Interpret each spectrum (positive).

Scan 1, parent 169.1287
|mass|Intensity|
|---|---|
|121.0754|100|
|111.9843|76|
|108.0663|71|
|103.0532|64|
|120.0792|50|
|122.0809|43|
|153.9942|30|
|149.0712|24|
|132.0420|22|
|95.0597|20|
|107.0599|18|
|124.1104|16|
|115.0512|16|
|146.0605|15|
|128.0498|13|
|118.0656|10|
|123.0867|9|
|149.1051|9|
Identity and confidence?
Unassigned. tR 2.3 min.

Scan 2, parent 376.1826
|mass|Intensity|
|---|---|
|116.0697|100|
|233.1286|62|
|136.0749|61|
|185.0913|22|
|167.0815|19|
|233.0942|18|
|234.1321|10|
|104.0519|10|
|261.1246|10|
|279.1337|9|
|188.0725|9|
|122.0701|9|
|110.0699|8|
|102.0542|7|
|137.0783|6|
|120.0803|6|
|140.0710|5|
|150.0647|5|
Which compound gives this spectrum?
Ion C19H26N3O5+, likely [M+H]+ of C19H25N3O5; structure open. tR 3.4 min.
Annotated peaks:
- 102.0542 C4H8NO2+
- 110.0699 C5H8N3+
- 116.0697 C5H10NO2+
- 120.0803 C8H10N+
- 122.0701 C6H8N3+
- 136.0749 C8H10NO+
- 140.0710 C7H10NO2+
- 150.0647 C7H8N3O+
- 167.0815 C8H11N2O2+
- 185.0913 C8H13N2O3+
- 233.0942 C17H13O+
- 279.1337 C14H19N2O4+ (loss of C5H7NO)
Candidates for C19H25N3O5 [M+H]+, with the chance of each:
- Pro-Tyr-Pro, O=C(NC(Cc1ccc(O)cc1)C(=O)N1CCCC1C(=O)O)C1CCCN1: 0.60
- Tyr-Pro-Pro, NC(Cc1ccc(O)cc1)C(=O)N1CCCC1C(=O)N1CCCC1C(=O)O: 0.08
- none of these: 0.32

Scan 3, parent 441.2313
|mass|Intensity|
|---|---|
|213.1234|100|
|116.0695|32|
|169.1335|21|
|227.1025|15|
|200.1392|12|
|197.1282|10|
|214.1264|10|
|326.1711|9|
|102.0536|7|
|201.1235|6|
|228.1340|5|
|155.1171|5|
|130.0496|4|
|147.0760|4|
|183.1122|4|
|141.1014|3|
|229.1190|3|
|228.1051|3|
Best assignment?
Ion C20H33N4O7+, likely [M+H]+ of C20H32N4O7; structure open. tR 3.5 min.
Annotated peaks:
- 102.0536 C4H8NO2+
- 116.0695 C5H10NO2+
- 130.0496 C5H8NO3+
- 155.1171 C8H15N2O+
- 169.1335 C9H17N2O+
- 197.1282 C10H17N2O2+
- 200.1392 C9H18N3O2+
- 201.1235 C9H17N2O3+
- 213.1234 C10H17N2O3+
- 227.1025 C10H15N2O4+
- 228.1340 C10H18N3O3+
- 326.1711 C15H24N3O5+

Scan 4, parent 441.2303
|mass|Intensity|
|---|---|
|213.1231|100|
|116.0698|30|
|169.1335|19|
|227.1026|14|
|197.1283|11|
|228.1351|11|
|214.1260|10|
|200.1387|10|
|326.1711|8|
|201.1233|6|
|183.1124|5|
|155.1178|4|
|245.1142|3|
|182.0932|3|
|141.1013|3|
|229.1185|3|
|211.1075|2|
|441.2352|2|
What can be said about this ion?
Ion C20H33N4O7+, likely [M+H]+ of C20H32N4O7; structure open. tR 3.6 min.
Annotated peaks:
- 116.0698 C5H10NO2+
- 169.1335 C9H17N2O+
- 183.1124 C9H15N2O2+
- 197.1283 C10H17N2O2+
- 200.1387 C9H18N3O2+
- 201.1233 C9H17N2O3+
- 213.1231 C10H17N2O3+
- 227.1026 C10H15N2O4+
- 326.1711 C15H24N3O5+
- 441.2352 C20H33N4O7+ precursor

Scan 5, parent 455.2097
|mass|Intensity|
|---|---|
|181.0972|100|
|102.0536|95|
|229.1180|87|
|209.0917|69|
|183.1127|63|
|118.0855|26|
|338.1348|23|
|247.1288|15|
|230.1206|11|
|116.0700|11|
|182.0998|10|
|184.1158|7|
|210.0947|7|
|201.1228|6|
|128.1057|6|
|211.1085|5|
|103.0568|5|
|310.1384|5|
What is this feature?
Composition C20H31N4O8+; not identified further. tR 3.9 min.
Annotated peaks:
- 102.0536 C4H8NO2+
- 116.0700 C5H10NO2+
- 118.0855 C5H12NO2+
- 128.1057 C7H14NO+
- 181.0972 C9H13N2O2+
- 183.1127 C9H15N2O2+
- 201.1228 C9H17N2O3+
- 209.0917 C10H13N2O3+
- 229.1180 C10H17N2O4+
- 338.1348 C15H20N3O6+

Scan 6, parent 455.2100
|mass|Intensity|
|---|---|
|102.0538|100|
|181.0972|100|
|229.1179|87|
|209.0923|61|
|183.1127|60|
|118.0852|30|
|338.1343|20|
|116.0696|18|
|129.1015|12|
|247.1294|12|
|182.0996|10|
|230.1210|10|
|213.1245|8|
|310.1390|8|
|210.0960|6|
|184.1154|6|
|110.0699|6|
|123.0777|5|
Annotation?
Composition C20H31N4O8+; not identified further. tR 4.0 min.
Annotated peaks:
- 102.0538 C4H8NO2+
- 110.0699 C5H8N3+
- 116.0696 C5H10NO2+
- 118.0852 C5H12NO2+
- 181.0972 C9H13N2O2+
- 183.1127 C9H15N2O2+
- 209.0923 C10H13N2O3+
- 229.1179 C10H17N2O4+
- 338.1343 C15H20N3O6+

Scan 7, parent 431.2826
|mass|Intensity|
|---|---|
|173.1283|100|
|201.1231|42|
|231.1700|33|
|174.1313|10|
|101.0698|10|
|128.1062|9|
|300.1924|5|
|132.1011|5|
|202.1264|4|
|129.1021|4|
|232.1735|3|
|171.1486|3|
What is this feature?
Ion C20H39N4O6+, likely [M+H]+ of C20H38N4O6; structure open. tR 5.3 min.
Annotated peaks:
- 101.0698 C4H9N2O+
- 128.1062 C7H14NO+
- 132.1011 C6H14NO2+
- 173.1283 C8H17N2O2+
- 201.1231 C9H17N2O3+
- 231.1700 C11H23N2O3+
Candidates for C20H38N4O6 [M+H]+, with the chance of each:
- CC(C)CC(NC(=O)C(NC(=O)C(NC(=O)C(N)C(C)O)C(C)C)C(C)C)C(=O)O (in silico): 0.08
- CCC(C)C(NC(=O)C(NC(=O)C(NC(=O)C(N)C(C)O)C(C)C)C(C)C)C(=O)O (in silico): 0.06
- none of these: 0.86

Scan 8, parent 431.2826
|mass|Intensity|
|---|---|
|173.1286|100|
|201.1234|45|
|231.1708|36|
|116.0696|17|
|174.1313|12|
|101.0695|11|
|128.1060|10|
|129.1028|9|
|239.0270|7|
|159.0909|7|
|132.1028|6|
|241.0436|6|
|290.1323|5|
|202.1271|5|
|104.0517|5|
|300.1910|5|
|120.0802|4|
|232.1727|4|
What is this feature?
Ion C20H39N4O6+, likely [M+H]+ of C20H38N4O6; structure open. tR 5.4 min.
Annotated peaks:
- 101.0695 C4H9N2O+
- 116.0696 C5H10NO2+
- 128.1060 C7H14NO+
- 132.1028 C6H14NO2+
- 159.0909 C10H11N2+
- 173.1286 C8H17N2O2+
- 201.1234 C9H17N2O3+
- 290.1323 C11H20N3O6+
Candidates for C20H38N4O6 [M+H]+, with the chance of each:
- CC(C)CC(NC(=O)C(NC(=O)C(NC(=O)C(N)C(C)O)C(C)C)C(C)C)C(=O)O (in silico): 0.08
- CCC(C)C(NC(=O)C(NC(=O)C(NC(=O)C(N)C(C)O)C(C)C)C(C)C)C(=O)O (in silico): 0.06
- none of these: 0.86

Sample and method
Organism or sample type: Photorhabdus or Xenorhabdus
Mass spectrometer: impact
Preparation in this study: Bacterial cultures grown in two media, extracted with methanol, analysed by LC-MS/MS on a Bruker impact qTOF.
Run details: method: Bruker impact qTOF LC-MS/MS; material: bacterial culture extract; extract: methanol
Title: PhotoXeno Thai screen
